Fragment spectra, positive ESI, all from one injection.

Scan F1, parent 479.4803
'95.0850' '22' C7H11+ | '97.1007' '24' C7H13+
'107.0854' '4' C8H11+ | '109.1008' '26' C8H13+
'111.1166' '21' C8H15+ | '121.1012' '6' C9H13+
'123.1168' '21' C9H15+ | '125.1327' '9' C9H17+
'135.1167' '6' C10H15+ | '137.1318' '9' C10H17+
'149.1321' '7' C11H17+ | '151.1482' '11' C11H19+
'163.1481' '5' C12H19+ | '165.1632' '5' C12H21+
'177.1630' '5' C13H21+ | '191.1797' '7' C14H23+
'425.4343' '56' C28H57O2+ (C4H6 lost) | '479.4842' '100' C32H63O2+ (precursor)
-> Ion formula probably C32H63O2+. RT 68.5 min.

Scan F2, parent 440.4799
'244.2632' '5' C15H34NO+ | '254.2842' '2'
'282.3147' '3' | '310.3464' '65' C21H44N+
'311.3545' '3' | '312.3618' '32' C21H46N+
'328.0808' '4' | '328.3570' '100' C21H46NO+
'338.3776' '2' | '384.1437' '4'
'396.4554' '4' C27H58N+ (C2H4O lost) | '440.4818' '39' C29H62NO+ (precursor)
-> The ion is C29H62NO+. RT 68.8 min.

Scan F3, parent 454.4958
'216.2322' '3' | '282.3155' '62' C19H40N+
'283.3234' '5' | '284.3309' '37' C19H42N+
'300.3260' '100' C19H42NO+ | '410.4714' '3'
'454.4978' '40' C30H64NO+ (precursor)
-> Ion C30H64NO+, likely [M]+ of C30H64NO; structure open. RT 69.0 min.

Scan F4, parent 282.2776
'95.0852' '8' C7H11+ | '97.1009' '12' C7H13+
'100.0754' '6' C5H10NO+ | '109.1010' '7' C8H13+
'111.1166' '10' C8H15+ | '114.0912' '10' C6H12NO+
'121.1011' '7' C9H13+ | '123.1167' '5' C9H15+
'128.1069' '8' C7H14NO+ | '135.1167' '11' C10H15+
'142.1226' '6' C8H16NO+ | '149.1324' '11' C11H17+
'156.1383' '5' C9H18NO+ | '163.1481' '7'
'177.1637' '5' | '247.2419' '36' C18H31+ (H2O + NH3 lost)
'265.2525' '31' C18H33O+ (NH3 lost) | '282.2788' '100' C18H36NO+ (precursor)
-> FA 18:1 amide, C18H35NO, [M+H]+ (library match). Class: fatty acid amide. RT 69.1 min.

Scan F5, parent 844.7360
'93.0695' '6' C7H9+ | '95.0852' '18' C7H11+
'97.1008' '5' C7H13+ | '107.0853' '6' C8H11+
'109.1009' '12' C8H13+ | '121.1010' '12' C9H13+
'123.1166' '7' C9H15+ | '124.9997' '5'
'133.1010' '3' C10H13+ | '135.1167' '9' C10H15+
'137.1325' '4' C10H17+ | '149.1325' '5' C11H17+
'163.1480' '3' C12H19+ | '184.0731' '100' C9H12O4+•
'263.2365' '3' C18H31O+ | '547.4712' '8' C35H63O4+
'573.4869' '6' C37H65O4+ | '599.5030' '3' C39H67O4+
-> Lipid TG 50:4 (C53H94O6, [M+NH4]+), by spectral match. RT 69.1 min.

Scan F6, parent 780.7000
'95.0853' '30' C7H11+ | '97.1009' '11' C7H13+
'109.1010' '23' C8H13+ | '121.1012' '13' C9H13+
'123.1167' '17' C9H15+ | '135.1168' '11' C10H15+
'211.2057' '13' C14H27O+ | '481.4249' '37' C30H57O4+
'495.4409' '47' C31H59O4+ | '507.4408' '79' C32H59O4+
'509.4560' '70' C32H61O4+ | '521.4562' '55' C33H61O4+
'523.4714' '32' C33H63O4+ | '535.4717' '100' C34H63O4+
'537.4872' '15' C34H65O4+ | '549.4877' '21' C35H65O4+
'563.5031' '37' C36H67O4+ | '577.5182' '16' C37H69O4+
-> triacylglycerol; TG 45:1; C48H90O6; [M+NH4]+. Only the total of carbons and double bonds is known. RT 69.2 min.

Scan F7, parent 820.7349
'95.0852' '18' C7H11+ | '97.1008' '9' C7H13+
'109.1009' '13' C8H13+ | '111.1163' '6' C8H15+
'121.1012' '10' C9H13+ | '123.1167' '9' C9H15+
'135.1167' '12' C10H15+ | '149.1326' '5' C11H17+
'184.0732' '7' | '211.2054' '9' C14H27O+
'219.2105' '5' C16H27+ | '237.2207' '16' C16H29O+
'265.2523' '16' C18H33O+ | '521.4557' '100' C33H61O4+
'547.4714' '16' C35H63O4+ | '549.4869' '96' C35H65O4+
'575.5029' '67' C37H67O4+ | '603.5337' '15' C39H71O4+
-> Lipid: TG 48:2 (C51H94O6, [M+NH4]+). RT 69.6 min.

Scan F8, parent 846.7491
'95.0851' '21' C7H11+ | '97.1007' '14' C7H13+
'109.1009' '17' C8H13+ | '111.1160' '9' C8H15+
'121.1010' '24' C9H13+ | '123.1167' '14' C9H15+
'135.1166' '21' C10H15+ | '149.1324' '12' C11H17+
'184.0729' '37' | '219.2102' '9' C16H27+
'237.2205' '21' C16H29O+ | '265.2520' '16' C18H33O+
'547.4707' '75' C35H63O4+ | '548.4743' '63'
'550.4882' '9' | '575.5027' '100' C37H67O4+
'576.5061' '98' | '601.5213' '10'
-> Level 3: TG 50:3 | C53H96O6 | [M+NH4]+. RT 69.7 min.

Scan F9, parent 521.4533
'93.0696' '9' C7H9+ | '95.0852' '72' C7H11+
'97.1009' '31' C7H13+ | '107.0853' '11' C8H11+
'109.1010' '53' C8H13+ | '111.1166' '16' C8H15+
'121.1011' '34' C9H13+ | '123.1167' '28' C9H15+
'135.1168' '32' C10H15+ | '137.1324' '16' C10H17+
'149.1325' '14' C11H17+ | '163.1480' '6' C12H19+
'183.1744' '11' C12H23O+ | '211.2055' '15' C14H27O+
'219.2105' '10' C16H27+ | '237.2211' '14' C16H29O+
'265.2533' '7' C18H33O+ | '521.4557' '100' C33H61O4+ (precursor)
-> The ion is C33H61O4+. Class: Glycerolipids. RT 69.7 min.

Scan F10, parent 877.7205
'184.0733' '3' C9H12O4+• | '549.4874' '2' C35H65O4+
'571.4694' '2' | '573.4876' '7' C37H65O4+
'574.4907' '2' | '575.5033' '9' C37H67O4+
'576.5066' '2' | '595.4692' '9' C37H64NaO4+
'596.4724' '2' | '597.4851' '10'
'598.4882' '3' | '599.5025' '4'
'601.5187' '5' C39H69O4+ | '602.5222' '1'
'621.4847' '5' C39H66NaO4+ | '623.5003' '7' C39H68NaO4+
'624.5041' '2' | '877.7247' '100' C55H98NaO6+ (precursor)
-> Ion C55H98NaO6+, likely [M+Na]+ of C55H98O6; structure open. Class: Glycerolipids. RT 70.0 min.

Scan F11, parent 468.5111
'272.2943' '4' | '338.3778' '74' C23H48N+
'339.3856' '5' | '340.3932' '32' C23H50N+
'356.3882' '100' C23H50NO+ | '424.4876' '5' C29H62N+ (C2H4O lost)
'468.5132' '78' C31H66NO+ (precursor)
-> Ion C31H66NO+, likely [M]+ of C31H66NO; structure open. RT 70.1 min.

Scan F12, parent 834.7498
'95.0851' '30' C7H11+ | '97.1008' '15' C7H13+
'109.1009' '22' C8H13+ | '111.1165' '9' C8H15+
'121.1010' '19' C9H13+ | '123.1165' '14' C9H15+
'135.1166' '19' C10H15+ | '149.1324' '9' C11H17+
'237.2213' '10' C16H29O+ | '251.2364' '14' C17H31O+
'265.2522' '17' C18H33O+ | '535.4711' '100' C34H63O4+
'549.4867' '98' C35H65O4+ | '561.4868' '51' C36H65O4+
'563.5021' '73' C36H67O4+ | '575.5026' '27' C37H67O4+
'577.5172' '11' C37H69O4+ | '589.5178' '56' C38H69O4+
-> Level 3: TG 49:2 | C52H96O6 | [M+NH4]+. RT 70.1 min.

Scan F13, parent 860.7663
'95.0852' '32' C7H11+ | '97.1008' '16' C7H13+
'109.1009' '23' C8H13+ | '121.1011' '29' C9H13+
'135.1167' '26' C10H15+ | '149.1324' '16' C11H17+
'184.0731' '41' | '237.2211' '16' C16H29O+
'251.2367' '16' C17H31O+ | '265.2526' '22' C18H33O+
'561.4872' '84' C36H65O4+ | '562.4902' '100'
'563.5017' '22' C36H67O4+ | '564.5057' '26'
'575.5029' '61' C37H67O4+ | '576.5065' '82'
'589.5181' '58' C38H69O4+ | '590.5220' '83'
-> Lipid: TG 51:3 (C54H98O6, [M+NH4]+). RT 70.2 min.

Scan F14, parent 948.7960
'91.0537' '28' C7H7+ | '95.0850' '52' C7H11+
'97.1005' '25' C7H13+ | '109.1009' '38' C8H13+
'121.1007' '50' C9H13+ | '135.1164' '48' C10H15+
'265.2516' '50' C18H33O+ | '311.2368' '57' C22H31O+
'312.2419' '36' | '339.2883' '51' C21H39O3+
'603.5340' '100' C39H71O4+ | '604.5370' '80'
'605.5408' '64' | '649.5182' '43' C43H69O4+
'650.5246' '34' C43H70O4+• | '651.5269' '43'
'932.7781' '74' | '933.7823' '71'
-> Level 3: TG 58:8 | C61H102O6 | [M+NH4]+. RT 70.2 min.

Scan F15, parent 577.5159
'93.0697' '4' C7H9+ | '95.0853' '39' C7H11+
'97.1010' '18' C7H13+ | '107.0854' '5' C8H11+
'109.1011' '29' C8H13+ | '111.1168' '9' C8H15+
'121.1012' '15' C9H13+ | '123.1168' '15' C9H15+
'135.1169' '16' C10H15+ | '137.1326' '7' C10H17+
'149.1326' '8' C11H17+ | '151.1483' '5' C11H19+
'163.1483' '4' C12H19+ | '165.1638' '5' C12H21+
'239.2371' '14' C16H31O+ | '247.2422' '9' C18H31+
'265.2528' '20' C18H33O+ | '577.5190' '100' C37H69O4+ (precursor)
-> The ion is C37H69O4+. Class: Glycerolipids. RT 70.4 min.

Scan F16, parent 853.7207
'95.0853' '2' C7H11+ | '265.2529' '2' C18H33O+
'549.4880' '17' C35H65O4+ | '550.4917' '5'
'571.4698' '16' | '572.4732' '5'
'575.5040' '7' C37H67O4+ | '576.5079' '2'
'577.5187' '7' C37H69O4+ | '578.5231' '2'
'597.4855' '8' C37H66NaO4+ | '598.4887' '3'
'599.5009' '7' | '600.5044' '2'
'603.5350' '4' C39H71O4+ | '625.5170' '5' C39H70NaO4+
'626.5195' '2' | '853.7253' '100' C53H98NaO6+ (precursor)
-> Ion formula probably C53H98NaO6+. RT 70.5 min.

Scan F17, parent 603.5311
'93.0695' '11' C7H9+ | '95.0852' '60' C7H11+
'97.1009' '35' C7H13+ | '107.0853' '13' C8H11+
'109.1010' '41' C8H13+ | '111.1166' '18' C8H15+
'121.1011' '46' C9H13+ | '123.1167' '18' C9H15+
'135.1167' '47' C10H15+ | '137.1325' '8' C10H17+
'139.1118' '5' C9H15O+ | '149.1324' '25' C11H17+
'153.1273' '6' C10H17O+ | '163.1480' '10' C12H19+
'165.1637' '8' C12H21+ | '247.2419' '21' C18H31+
'265.2525' '45' C18H33O+ | '603.5342' '100' C39H71O4+ (precursor)
-> The ion is C39H71O4+. RT 70.6 min.

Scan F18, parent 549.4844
'93.0696' '4' C7H9+ | '95.0852' '32' C7H11+
'97.1009' '14' C7H13+ | '107.0853' '4' C8H11+
'109.1010' '22' C8H13+ | '111.1165' '8' C8H15+
'121.1011' '17' C9H13+ | '123.1167' '15' C9H15+
'135.1167' '16' C10H15+ | '137.1324' '9' C10H17+
'149.1324' '8' C11H17+ | '211.2054' '8' C14H27O+
'219.2106' '7' C16H27+ | '237.2209' '8' C16H29O+
'239.2367' '7' C16H31O+ | '247.2419' '3' C18H31+
'265.2526' '8' C18H33O+ | '549.4871' '100' C35H65O4+ (precursor)
-> The ion is C35H65O4+. RT 70.6 min.

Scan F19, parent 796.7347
'95.0852' '11' C7H11+ | '97.1008' '4' C7H13+
'109.1009' '9' C8H13+ | '111.1165' '2'
'123.1166' '6' C9H15+ | '137.1324' '4'
'211.2053' '8' C14H27O+ | '239.2366' '12' C16H31O+
'313.2730' '2' | '495.4405' '10' C31H59O4+
'523.4709' '100' C33H63O4+ | '537.4854' '2'
'551.5023' '55' C35H67O4+ | '579.5341' '5' C37H71O4+
-> Level 3: TG 46:0 | C49H94O6 | [M+NH4]+. RT 70.6 min.

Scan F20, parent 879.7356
'184.0733' '3' C9H12O4+• | '265.2528' '2' C18H33O+
'575.5038' '16' C37H67O4+ | '576.5072' '5'
'577.5184' '5' C37H69O4+ | '578.5228' '2'
'597.4854' '19' | '598.4892' '5'
'599.5008' '5' | '600.5038' '2'
'601.5194' '5' C39H69O4+ | '603.5346' '6' C39H71O4+
'604.5381' '2' | '623.5010' '6' C39H68NaO4+
'624.5040' '2' | '625.5167' '7'
'626.5198' '2' | '879.7407' '100' C55H100NaO6+ (precursor)
-> Ion C55H100NaO6+, likely [M+Na]+ of C55H100O6; structure open. Class: Glycerolipids. RT 70.6 min.

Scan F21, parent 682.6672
'95.0851' '10' C7H11+ | '109.1010' '10' C8H13+
'215.2002' '20' C13H27O2+ | '241.2168' '16' C15H29O2+
'243.2324' '21' C15H31O2+ | '255.2312' '17' C16H31O2+
'269.2472' '100' C17H33O2+ | '283.2626' '26' C18H35O2+
'297.2781' '84' C19H37O2+ | '311.2950' '17' C20H39O2+
'325.3090' '18' C21H41O2+ | '369.3711' '19' C24H49O2+
'395.3867' '11' C26H51O2+ | '397.4040' '16' C26H53O2+
'423.4192' '60' C28H55O2+ | '437.4334' '23' C29H57O2+
'451.4501' '72' C30H59O2+ | '465.4672' '13' C31H61O2+
-> The ion is C43H88NO4+. RT 70.7 min.

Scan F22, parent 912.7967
'91.0539' '23' C7H7+ | '95.0852' '38' C7H11+
'105.0696' '21' C8H9+ | '109.1009' '25' C8H13+
'117.0697' '18' C9H9+ | '119.0853' '31' C9H11+
'121.1010' '22' C9H13+ | '131.0854' '22' C10H11+
'133.1011' '26' C10H13+ | '203.1792' '55' C15H23+
'269.2262' '25' C20H29+ | '327.2891' '23' C20H39O3+
'339.2890' '19' C21H39O3+ | '565.5182' '36' C36H69O4+
'591.5335' '100' C38H71O4+ | '592.5370' '39'
'625.5179' '28' C41H69O4+ | '639.5339' '23' C42H71O4+
-> triacylglycerol; TG 55:5; C58H102O6; [M+NH4]+. RT 70.9 min.

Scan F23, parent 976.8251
'91.0539' '71' C7H7+ | '93.0695' '61' C7H9+
'95.0852' '100' C7H11+ | '97.1010' '43' C7H13+
'105.0695' '55' C8H9+ | '107.0852' '43' C8H11+
'109.1010' '74' C8H13+ | '117.0697' '42' C9H9+
'119.0852' '57' C9H11+ | '121.1011' '68' C9H13+
'131.0853' '57' C10H11+ | '133.1011' '48' C10H13+
'135.1167' '58' C10H15+ | '145.1009' '44' C11H13+
'147.1165' '26' C11H15+ | '157.1008' '25' C12H13+
'159.1166' '29' C12H15+ | '631.5645' '59' C41H75O4+
-> Ion formula probably C63H110NO6+. RT 71.2 min.

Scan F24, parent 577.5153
'93.0695' '3' C7H9+ | '95.0852' '32' C7H11+
'97.1008' '14' C7H13+ | '107.0852' '4' C8H11+
'109.1009' '24' C8H13+ | '111.1165' '8' C8H15+
'121.1010' '13' C9H13+ | '123.1166' '12' C9H15+
'135.1166' '15' C10H15+ | '137.1324' '7' C10H17+
'149.1322' '8' C11H17+ | '151.1480' '4' C11H19+
'163.1479' '3' C12H19+ | '165.1637' '3' C12H21+
'239.2366' '11' C16H31O+ | '247.2416' '7' C18H31+
'265.2523' '15' C18H33O+ | '577.5179' '100' C37H69O4+ (precursor)
-> The ion is C37H69O4+. Class: Glycerolipids. RT 71.4 min.

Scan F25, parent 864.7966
'95.0851' '20' C7H11+ | '97.1010' '12' C7H13+
'109.1010' '17' C8H13+ | '111.1166' '6' C8H15+
'121.1011' '4' C9H13+ | '123.1167' '10' C9H15+
'135.1167' '8' C10H15+ | '137.1320' '5' C10H17+
'239.2368' '10' C16H31O+ | '265.2525' '14' C18H33O+
'311.2368' '11' C22H31O+ | '537.4861' '4'
'551.5018' '17' C35H67O4+ | '563.5032' '15' C36H67O4+
'565.5182' '77' C36H69O4+ | '577.5182' '79' C37H69O4+
'591.5333' '100' C38H71O4+ | '605.5507' '10' C39H73O4+
-> Level 3: TG 51:1 | C54H102O6 | [M+NH4]+. RT 71.5 min.

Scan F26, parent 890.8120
'95.0849' '10' C7H11+ | '97.1008' '14' C7H13+
'109.1015' '10' C8H13+ | '111.1166' '7' C8H15+
'121.1011' '10' C9H13+ | '123.1165' '8' C9H15+
'135.1181' '8' | '248.2768' '6'
'265.2527' '15' C18H33O+ | '293.2271' '8' C22H29+
'311.2364' '47' C22H31O+ | '339.2890' '6' C21H39O3+
'544.6698' '6' | '577.5174' '31' C37H69O4+
'591.5343' '100' C38H71O4+ | '603.5320' '32' C39H71O4+
'617.5446' '25' | '661.7339' '6'
-> triacylglycerol; TG 53:2; C56H104O6; [M+NH4]+. RT 71.5 min.

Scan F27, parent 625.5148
'91.0538' '48' C7H7+ | '93.0695' '39' C7H9+
'95.0852' '74' C7H11+ | '97.1008' '22' C7H13+
'105.0696' '36' C8H9+ | '107.0853' '26' C8H11+
'109.1009' '46' C8H13+ | '117.0697' '22' C9H9+
'119.0853' '50' C9H11+ | '121.1010' '42' C9H13+
'123.1167' '19' C9H15+ | '131.0854' '34' C10H11+
'133.1011' '39' C10H13+ | '135.1167' '34' C10H15+
'145.1012' '19' C11H13+ | '203.1791' '23' C15H23+
'339.2891' '100' C21H39O3+ | '625.5186' '68' C41H69O4+ (precursor)
-> Ion C41H69O4+, likely [M+H-H2O]+ of C41H70O5; structure open. Class: Glycerolipids. RT 71.5 min.

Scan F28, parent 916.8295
'95.0852' '17' C7H11+ | '97.1009' '10' C7H13+
'109.1010' '13' C8H13+ | '111.1167' '7' C8H15+
'121.1011' '12' C9H13+ | '123.1167' '7' C9H15+
'135.1168' '13' C10H15+ | '149.1325' '8' C11H17+
'247.2420' '7' C18H31+ | '265.2525' '22' C18H33O+
'279.2681' '9' C19H35O+ | '589.5190' '11' C38H69O4+
'590.5225' '7' | '603.5345' '50' C39H71O4+
'604.5381' '34' | '617.5502' '100' C40H73O4+
'618.5533' '69' | '631.5656' '9' C41H75O4+
-> triacylglycerol; TG 55:3; C58H106O6; [M+NH4]+. RT 71.6 min.

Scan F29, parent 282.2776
'95.0853' '8' C7H11+ | '97.1009' '12' C7H13+
'100.0754' '6' C5H10NO+ | '109.1010' '7' C8H13+
'111.0803' '5' C7H11O+ | '111.1166' '10' C8H15+
'114.0913' '10' C6H12NO+ | '121.1011' '7' C9H13+
'123.1167' '5' C9H15+ | '125.0960' '5' C8H13O+
'128.1069' '9' C7H14NO+ | '135.1168' '11' C10H15+
'142.1227' '6' C8H16NO+ | '149.1325' '10' C11H17+
'163.1482' '7' | '247.2420' '36' C18H31+ (H2O + NH3 lost)
'265.2526' '31' C18H33O+ (NH3 lost) | '282.2790' '100' C18H36NO+ (precursor)
-> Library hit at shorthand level: FA 18:1 amide | C18H35NO | [M+H]+. Belongs to fatty acid amide. RT 71.7 min.

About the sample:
Species: Homo sapiens
Acquired on: LTQ Orbitrap Velos
Time: 18 hours
Treatment: icMERS-CoV infection
Method: lipidomics, positive mode
Material: Calu-3 2B4 cells
Study: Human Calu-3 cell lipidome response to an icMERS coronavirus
